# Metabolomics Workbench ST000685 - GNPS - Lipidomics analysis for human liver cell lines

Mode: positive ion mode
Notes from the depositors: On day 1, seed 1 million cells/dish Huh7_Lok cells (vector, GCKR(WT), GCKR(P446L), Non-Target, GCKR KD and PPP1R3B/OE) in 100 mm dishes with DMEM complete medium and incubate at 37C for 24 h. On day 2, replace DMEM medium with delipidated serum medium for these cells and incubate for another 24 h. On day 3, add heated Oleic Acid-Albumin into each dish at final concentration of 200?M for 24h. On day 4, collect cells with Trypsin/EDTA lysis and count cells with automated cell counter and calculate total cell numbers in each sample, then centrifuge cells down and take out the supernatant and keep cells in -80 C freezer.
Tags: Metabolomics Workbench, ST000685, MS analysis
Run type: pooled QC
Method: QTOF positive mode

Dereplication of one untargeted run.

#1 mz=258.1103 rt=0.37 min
60.0835;3
80.9485;8
86.0960;5 (C5H12N+)
93.9431;10
98.9845;5 (H4O4P+)
104.1074;44 (C5H14NO+)
114.8910;6
116.8942;2
124.9992;24 (C2H6O4P+)
139.9140;2
166.0652;2
184.0702;3
184.0772;12
196.0686;3
198.0756;3
240.0914;2
241.2211;4
258.1091;100 (precursor)
ID: Ion formula C8H21NO6P+; adduct and structure open. Likely class: Glycerophospholipids. Estimated probability 0.99.

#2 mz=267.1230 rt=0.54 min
57.0351;10
61.0309;8
69.0339;34 (C4H5O+)
71.0498;6 (C4H7O+)
83.0509;11
85.0290;12 (C4H5O2+)
91.0404;6
91.0535;8 (C7H7+)
93.0693;32 (C7H9+)
98.9836;4
111.0440;12 (C6H7O2+)
121.0638;100 (C8H9O+)
129.0542;19 (C6H9O3+)
147.0635;26
193.0510;4
249.1415;4
249.1885;7
267.1229;48 (precursor)
ID: Ion formula C14H19O5+; adduct and structure open. Estimated probability 1.00.
Ranked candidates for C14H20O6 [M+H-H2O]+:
  Cc1ccc(C2OC(CO)C(O)C(C(O)CO)O2)cc1 (0.06)
  Cc1ccc(C2OCC(O)C(C(O)C(O)CO)O2)cc1 (0.06)
  not listed (0.88)

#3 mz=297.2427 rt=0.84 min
95.0842;11
121.1017;14 (C9H13+)
141.0693;10
141.1280;11 (C9H17O+)
149.0223;34
150.0262;15
155.0967;13
167.1411;9
169.1220;14 (C10H17O2+)
183.1378;43 (C11H19O2+)
233.2248;11 (C17H29+ (CH2O2 + H2O lost))
237.1418;13
237.1853;9 (C15H25O2+ (C3H8O lost))
243.2117;15 (C18H27+ (3 H2O lost))
251.2400;15
261.2188;23
279.2328;100 (C18H31O2+ (H2O lost))
297.2443;97 (precursor)
ID: Ion formula C18H33O3+; adduct and structure open. Estimated probability 0.99.

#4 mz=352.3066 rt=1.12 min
57.0721;3
71.0864;4
74.0974;11
85.1012;3
89.0608;4
133.0853;7
151.0939;3
195.1230;16 (C8H19O5+)
335.2784;100 (C18H39O5+ (NH3 lost))
352.3044;21 (precursor)
ID: Likely formula C18H38O5 ([M+NH4]+, ion C18H42NO5+). Likely class: Organooxygen compounds. Estimated probability 0.92.
Ranked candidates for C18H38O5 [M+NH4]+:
  2-[2-[2-(2-decoxyethoxy)ethoxy]ethoxy]ethanol, CCCCCCCCCCOCCOCCOCCOCCO (0.49)
  2-[2-[2-[2-(8-methylnonoxy)ethoxy]ethoxy]ethoxy]ethanol, CC(C)CCCCCCCOCCOCCOCCOCCO (0.04)
  not listed (0.47)

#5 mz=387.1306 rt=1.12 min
105.0694;5 (C8H9+)
121.0521;11 (C7H7NO+•)
122.0597;5 (C7H8NO+)
124.0754;15 (C7H10NO+)
138.0547;16 (C7H8NO2+)
150.0543;6 (C8H8NO2+)
152.0576;16 (C7H8N2O2+•)
153.0298;6 (C6H5N2O3+)
167.0449;100 (C7H7N2O3+)
168.0527;55 (C7H8N2O3+•)
169.0601;29 (C7H9N2O3+)
175.0150;7
180.0410;7 (C7H6N3O3+)
236.0658;6 (C10H10N3O4+)
264.0613;73 (C11H10N3O5+)
327.0801;6
331.1303;17 (C17H19N2O5+ (CN2O lost))
387.1288;71 (precursor)
ID: Likely formula C18H18N4O6 ([M+H]+, ion C18H19N4O6+). Estimated probability 0.92.
Ranked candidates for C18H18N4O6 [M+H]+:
  COc1cc([N+](=O)[O-])ccc1N=NC(C(C)=O)C(=O)Nc1ccccc1OC (0.49)
  COc1ccc(N=NC(C(C)=O)C(=O)Nc2ccccc2OC)c([N+](=O)[O-])c1 (0.18)
  not listed (0.33)

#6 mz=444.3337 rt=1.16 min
57.0727;6
121.0665;15
133.0872;11
135.1166;2
165.0928;5
185.1189;11 (C13H15N+•)
209.1158;13 (C12H17O3+)
227.1265;4 (C12H19O4+)
233.1895;12 (C16H25O+)
271.1586;18
277.2112;2
315.1800;33 (C16H27O6+)
315.2112;10
363.2503;8 (C22H35O4+ (C2H11NO2 lost))
399.2529;16
427.3045;43 (C24H43O6+ (NH3 lost))
427.3272;3
444.3296;100 (precursor)
ID: Ion formula C24H46NO6+; adduct and structure open. Likely class: Benzene and substituted derivatives. Estimated probability 1.00.

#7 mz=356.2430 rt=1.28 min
119.0852;10 (C9H11+)
147.0803;12 (C10H11O+)
149.0593;12 (C9H9O2+)
177.0908;100 (C11H13O2+)
356.2426;9 (precursor)
ID: Best structure, with high confidence: Piperonyl butoxide, CCCCOCCOCCOCc1cc2c(cc1CCC)OCO2 (C19H30O5, [M+NH4]+). Likely class: Benzodioxoles. Estimated probability 0.92.
Ranked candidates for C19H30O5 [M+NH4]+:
  Piperonyl butoxide, CCCCOCCOCCOCc1cc2c(cc1CCC)OCO2 (0.92)
  not listed (0.08)

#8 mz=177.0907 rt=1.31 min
65.0398;19
77.0385;25 (C6H5+)
79.0551;13 (C6H7+ (C5H6O2 lost))
91.0546;48 (C7H7+ (C4H6O2 lost))
93.0698;7 (C7H9+ (C4H4O2 lost))
98.9762;39
103.0554;9
115.0552;14 (C9H7+ (C2H6O2 lost))
117.0687;22 (C9H9+ (C2H4O2 lost))
119.0861;100 (C9H11+ (C2H2O2 lost))
129.0733;6
131.0490;19 (C9H7O+ (C2H6O lost))
134.0955;23
135.0495;6
147.0798;50 (C10H11O+ (CH2O lost))
149.0228;9
149.0589;72 (C9H9O2+ (C2H4 lost))
177.0917;81 (precursor)
ID: Ion formula C11H13O2+; adduct and structure open. Likely class: Benzodioxoles. Estimated probability 1.00.
Ranked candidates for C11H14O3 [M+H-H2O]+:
  1-(6-methyl-1,3-benzodioxol-5-yl)propan-2-ol, Cc1cc2c(cc1CC(C)O)OCO2 (0.18)
  1-(7-methyl-1,3-benzodioxol-5-yl)propan-2-ol, Cc1cc(CC(C)O)cc2c1OCO2 (0.04)
  (6-propyl-1,3-benzodioxol-5-yl)methanol, CCCc1cc2c(cc1CO)OCO2 (0.03)
  not listed (0.75)

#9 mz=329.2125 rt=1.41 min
98.9842;10
117.0708;3
129.0713;2
143.0862;2
145.0634;3
157.0647;3
171.0795;15 (C12H11O+)
174.9917;4
187.1111;100 (C13H15O+)
199.1107;6 (C14H15O+)
209.1346;2
213.1270;12 (C15H17O+)
226.1337;3
227.1408;7
252.9977;5
268.2637;4
269.1893;19 (C19H25O+ (C2H4O2 lost))
329.2102;90 (precursor)
ID: Ion formula C21H29O3+; adduct and structure open. Likely class: Prenol lipids. Estimated probability 1.00.

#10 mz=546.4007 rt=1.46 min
71.0877;1
89.0611;3
121.0646;2 (C8H9O+)
133.0848;7
165.0921;3
177.1093;2
177.1162;1
184.0729;11 (C9H12O4+•)
209.1153;2
247.2048;5 (C17H27O+)
291.2322;8 (C19H31O2+)
335.2584;3
403.2343;10 (C20H35O8+)
425.1478;1
426.1614;2
528.3432;1
529.3721;41 (C29H53O8+ (NH3 lost))
546.3989;100 (precursor)
ID: Likely formula C29H52O8 ([M+NH4]+, ion C29H56NO8+). Likely class: Benzene and substituted derivatives. Estimated probability 0.99.
Ranked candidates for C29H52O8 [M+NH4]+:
  CCCCCCC(C)(C)c1ccc(OCCOCCOCCOCCOCCOCCOCCO)cc1 (0.31)
  CCCCCCCCCc1ccc(OCCOCCOCCOCCOCCOCCOCCO)cc1 (0.15)
  CCC(C)CCC(CC)c1ccc(OCCOCCOCCOCCOCCOCCOCCO)cc1 (0.05)
  CC(C)CCCCCCc1ccc(OCCOCCOCCOCCOCCOCCOCCO)cc1 (0.04)
  not listed (0.45)

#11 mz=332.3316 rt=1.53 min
58.0685;2
91.0546;11 (C7H7+)
115.0553;1
117.0698;8 (C9H9+)
119.0834;1
149.0583;2
240.2678;15 (C16H34N+ (C7H8 lost))
315.1745;6
332.3311;100 (precursor)
ID: Benzyl-dimethyl-tetradecylammonium, CCCCCCCCCCCCCC[N+](C)(C)Cc1ccccc1 or a close isomer (C23H42N, [M]+). Likely class: Benzene and substituted derivatives. Estimated probability 0.90.
Ranked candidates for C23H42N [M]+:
  Benzyl-dimethyl-tetradecylammonium, CCCCCCCCCCCCCC[N+](C)(C)Cc1ccccc1 (0.90)
  not listed (0.10)

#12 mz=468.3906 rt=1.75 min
57.0725;2
89.0599;9
133.0849;11
133.0979;2
177.1102;6
213.2220;2
221.1381;2
239.1479;3 (C10H23O6+)
257.2497;4
283.1748;24 (C12H27O7+)
327.2893;5
433.3307;2
451.3625;75 (C24H51O7+ (NH3 lost))
468.3883;100 (precursor)
ID: Likely formula C24H50O7 ([M+NH4]+, ion C24H54NO7+). Likely class: Organooxygen compounds. Estimated probability 0.95.
Ranked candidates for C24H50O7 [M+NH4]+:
  Hexaethylene glycol monododecyl ether, CCCCCCCCCCCCOCCOCCOCCOCCOCCOCCO (0.45)
  CCCCCCCCCCC(C)OCCOCCOCCOCCOCCOCCO (in silico) (0.04)
  CCCCCCCC(CCCC)OCCOCCOCCOCCOCCOCCO (0.03)
  not listed (0.48)

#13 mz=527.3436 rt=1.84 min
122.0718;39 (C6H8N3+)
126.0353;1
286.1707;1
341.3032;1
342.3051;4
342.3222;1
406.2777;30 (C24H40NO2S+)
445.1869;2
466.2416;1
468.2886;2
483.2305;1
484.2513;6
510.3982;6
527.3414;100 (precursor)
ID: Likely formula C30H47N4O2S ([M]+, ion C30H47N4O2S+). Likely class: Diazines. Estimated probability 0.91.
Ranked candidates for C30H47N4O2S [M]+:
  CCCCCC=CCC=CCCCCCCCC(=O)OCCc1sc[n+](Cc2cnc(C)nc2N)c1C (in silico) (0.13)
  CCCCCC=CCC=CCCCCCCCC(=O)Nc1nc(C)ncc1C[n+]1csc(CCO)c1C (in silico) (0.06)
  not listed (0.81)

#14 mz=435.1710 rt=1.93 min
82.9885;2
83.0514;1
117.0091;13
129.0152;2
135.0208;2
147.0180;8
147.1163;2 (C11H15+)
165.0301;15 (C5H10O4P+)
183.0390;29
184.0720;2
198.9878;2
229.0011;56 (C5H11O6P2+)
235.0626;2
319.1922;2
361.0891;2
374.9370;2
379.1005;7
435.1699;100 (precursor)
ID: Likely formula C19H32O7P2 ([M+H]+, ion C19H33O7P2+). Likely class: Benzene and substituted derivatives. Estimated probability 0.94.
Ranked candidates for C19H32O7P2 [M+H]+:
  CC(C)(C)c1ccc(OP2OCC(CO)(COP(O)O)CO2)c(C(C)(C)C)c1 (in silico) (0.20)
  not listed (0.80)

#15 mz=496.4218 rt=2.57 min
89.0601;10
133.0852;10
177.1102;4
184.0715;3
283.1749;20 (C12H27O7+)
285.2791;5
478.3190;4
479.3914;88 (C26H55O7+ (NH3 lost))
496.4188;100 (precursor)
ID: Likely formula C26H54O7 ([M+NH4]+, ion C26H58NO7+). Likely class: Organooxygen compounds. Estimated probability 0.94.
Ranked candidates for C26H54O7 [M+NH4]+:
  3,6,9,12,15,18-Hexaoxadotriacontan-1-ol, CCCCCCCCCCCCCCOCCOCCOCCOCCOCCOCCO (0.30)
  CCCCCCCCCCCCC(C)OCCOCCOCCOCCOCCOCCO (in silico) (0.07)
  not listed (0.63)

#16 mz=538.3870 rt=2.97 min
87.0460;1
104.1073;4 (C5H14NO+)
124.9995;1 (C2H6O4P+)
184.0729;19 (C5H15NO4P+)
258.1135;1
283.2620;2 (C18H35O2+)
404.2159;1
477.2351;1
478.2515;8
497.2884;3
520.3757;11 (C27H55NO6P+ (H2O lost))
521.3930;1
521.4020;1
521.4358;1
538.3879;100 (precursor)
ID: lysophosphatidylcholine; LPC 19:0; C27H56NO7P; [M+H]+.

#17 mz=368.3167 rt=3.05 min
67.0552;3 (C5H7+)
81.0705;6 (C6H9+)
88.1138;8
89.1142;4
95.0846;8 (C7H11+)
97.1012;2 (C7H13+)
101.0597;3 (C5H9O2+)
119.0853;5 (C9H11+)
123.1158;10 (C9H15+)
151.1446;7
164.0833;3
175.1479;12 (C13H19+)
193.1582;13 (C13H21O+)
211.1705;4 (C13H23O2+)
228.1965;36 (C13H26NO2+)
333.2789;5 (C22H37O2+ (H2O + NH3 lost))
350.3056;13 (C22H40NO2+ (H2O lost))
368.3161;100 (precursor)
ID: Ion formula C22H42NO3+; adduct and structure open. Estimated probability 0.98.

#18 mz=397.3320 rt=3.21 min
57.0729;4
69.0735;3
127.1102;3
131.0878;3
137.0944;2
139.1131;3
183.1377;14 (C11H19O2+)
251.2328;3
261.2208;7
279.2304;25 (C18H31O2+)
285.1691;4
295.1880;2
319.3012;2
323.2578;100 (C20H35O3+ (C4H10O lost))
347.2947;5 (C23H39O2+ (CH6O2 lost))
365.3056;7 (C23H41O3+ (CH4O lost))
379.2532;3
397.3318;53 (precursor)
ID: Level 4: C24H44O4 | [M+H]+.

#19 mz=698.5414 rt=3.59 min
133.0855;2
311.2945;47 (C20H39O2+)
636.8298;1
638.3134;3
681.5145;14 (C36H73O11+ (NH3 lost))
698.5427;100 (precursor)
ID: Likely formula C36H72O11 ([M+NH4]+, ion C36H76NO11+). Likely class: Fatty Acyls. Estimated probability 0.96.
Ranked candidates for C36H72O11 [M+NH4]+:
  CCCCCCCCCCCCCCCCCC(=O)OCCOCCOCCOCCOCCOCCOCCOCCOCCO (0.49)
  not listed (0.51)

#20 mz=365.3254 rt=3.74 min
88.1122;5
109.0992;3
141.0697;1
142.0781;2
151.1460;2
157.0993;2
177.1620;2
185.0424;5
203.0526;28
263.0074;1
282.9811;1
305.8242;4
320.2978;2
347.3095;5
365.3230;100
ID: No confident match or formula.

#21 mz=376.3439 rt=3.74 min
57.0717;7
69.0706;8 (C5H9+)
71.0874;6
85.1010;4 (C6H13+)
95.0867;12
97.0987;6
99.1180;6
109.1001;7 (C8H13+)
113.1302;5
137.1274;5
156.1358;4
249.2611;3
256.9646;33
267.2672;31 (C18H35O+)
274.9795;4
335.3477;16
341.3032;100 (C21H41O3+ (H2O + NH3 lost))
359.3160;81 (C21H43O4+ (NH3 lost))
ID: Ion formula C21H46NO4+; adduct and structure open. This ion alone may not settle the call. Estimated probability 0.94.

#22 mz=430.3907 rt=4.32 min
57.0789;1
98.0962;1 (C6H12N+)
138.1294;1
156.1369;4
156.1482;1
174.1496;15 (C9H20NO2+)
297.2789;16 (C19H37O2+)
311.2943;6 (C20H39O2+)
358.3104;1
412.3849;1
413.3283;1
413.3631;2 (C25H49O4+ (NH3 lost))
430.3904;100 (precursor)
ID: Likely formula C25H51NO4 ([M+H]+, ion C25H52NO4+). Likely class: Fatty Acyls. Estimated probability 0.95.
Ranked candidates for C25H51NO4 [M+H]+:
  CCCCCCCCCCCCCCCC(=O)OC(C)CN(CC(C)O)CC(C)O (in silico) (0.17)
  not listed (0.83)

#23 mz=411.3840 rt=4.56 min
57.0707;7 (C4H9+)
67.0554;12
74.0977;2
81.0725;4
109.1012;87 (C8H13+)
127.1113;21 (C8H15O+)
267.2674;9 (C18H35O+)
393.3721;33 (C26H49O2+ (H2O lost))
411.3835;100 (precursor)
ID: Ion formula C26H51O3+; adduct and structure open. Likely class: Fatty Acyls. Estimated probability 1.00.

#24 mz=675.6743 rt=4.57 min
184.0721;4
185.0754;2
303.3082;4
321.3152;9 (C22H41O+)
338.3419;100 (C22H44NO+)
397.2875;3
675.6821;38 (precursor)
ID: Ion formula C44H87N2O2+; adduct and structure open. Likely class: Fatty Acyls. Estimated probability 0.98.

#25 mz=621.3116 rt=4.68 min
159.0795;1
213.1633;1
215.1426;3 (C15H19O+)
223.0518;8 (C11H12O3P+)
241.0619;1
243.1746;1
271.2059;7 (C19H27O+)
279.1147;9
297.1253;1
335.1777;10
377.0914;1
397.0604;3 (C17H19O7P2+)
433.1550;5 (C19H31O7P2+)
453.1233;13 (C21H27O7P2+)
509.1861;40 (C25H35O7P2+)
565.2495;26 (C29H43O7P2+ (C4H8 lost))
619.3142;1
621.3111;100 (precursor)
ID: Likely formula C33H50O7P2 ([M+H]+, ion C33H51O7P2+). Likely class: Benzene and substituted derivatives. Estimated probability 0.95.
Ranked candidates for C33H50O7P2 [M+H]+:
  CC(C)(C)c1ccc(OP2OCC3(CO2)COP(=O)(Oc2ccc(C(C)(C)C)cc2C(C)(C)C)OC3)c(C(C)(C)C)c1 (0.30)
  CC(C)(C)c1ccc(OP2(=O)OCC3(CO2)COP(=O)(c2ccc(C(C)(C)C)cc2C(C)(C)C)OC3)c(C(C)(C)C)c1 (in silico) (0.04)
  not listed (0.66)

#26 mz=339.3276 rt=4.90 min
57.0721;7
67.0576;3
71.0866;4
81.0703;5 (C6H9+)
83.0864;3 (C6H11+)
85.1017;4 (C6H13+)
95.0860;7 (C7H11+)
97.1024;3
109.1014;4 (C8H13+)
123.1177;2 (C9H15+)
137.1315;2 (C10H17+)
151.1518;2
249.2568;2 (C18H33+ (C4H10O2 lost))
256.9638;3
265.2505;3 (C18H33O+ (C4H10O lost))
267.2680;21 (C18H35O+ (C4H8O lost))
274.9716;2
339.3265;100 (precursor)
ID: Ion formula C22H43O2+; adduct and structure open. Estimated probability 0.99.

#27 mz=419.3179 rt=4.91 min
57.0733;6
71.0875;17
85.1012;12 (C6H13+)
127.1483;16 (C9H19+)
149.0224;100 (C8H5O3+)
167.0338;3
275.1638;26 (C17H23O3+)
293.1743;14 (C17H25O4+)
419.3167;70 (precursor)
ID: Ion formula C26H43O4+; adduct and structure open. Likely class: Benzene and substituted derivatives. Estimated probability 0.99.

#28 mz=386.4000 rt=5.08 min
60.0453;4 (C2H6NO+)
67.0553;6 (C5H7+)
79.0559;4
81.0718;6
91.0544;8
95.0871;5
105.0691;4
119.0870;6
129.0675;4
131.0847;6
133.1039;4
154.0825;4
173.1309;4
338.3779;18 (C23H48N+ (CH4O2 lost))
350.3815;7
368.3876;65 (C24H50NO+ (H2O lost))
369.1340;6
386.3978;100 (precursor)
ID: Likely formula C24H51NO2 ([M+H]+, ion C24H52NO2+). Estimated probability 0.94.

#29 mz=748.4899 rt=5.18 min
146.9814;1 (C2H5NaO4P+)
184.0725;8
437.2074;1
496.3441;1
543.4401;3
565.4219;21
565.4775;1
689.4140;15 (C37H63NaO8P+ (C3H9N lost))
746.1073;1
748.4892;100 (precursor)
ID: Likely formula C40H72NO8P ([M+Na]+, ion C40H72NNaO8P+). Likely class: Glycerophospholipids. Estimated probability 0.95.
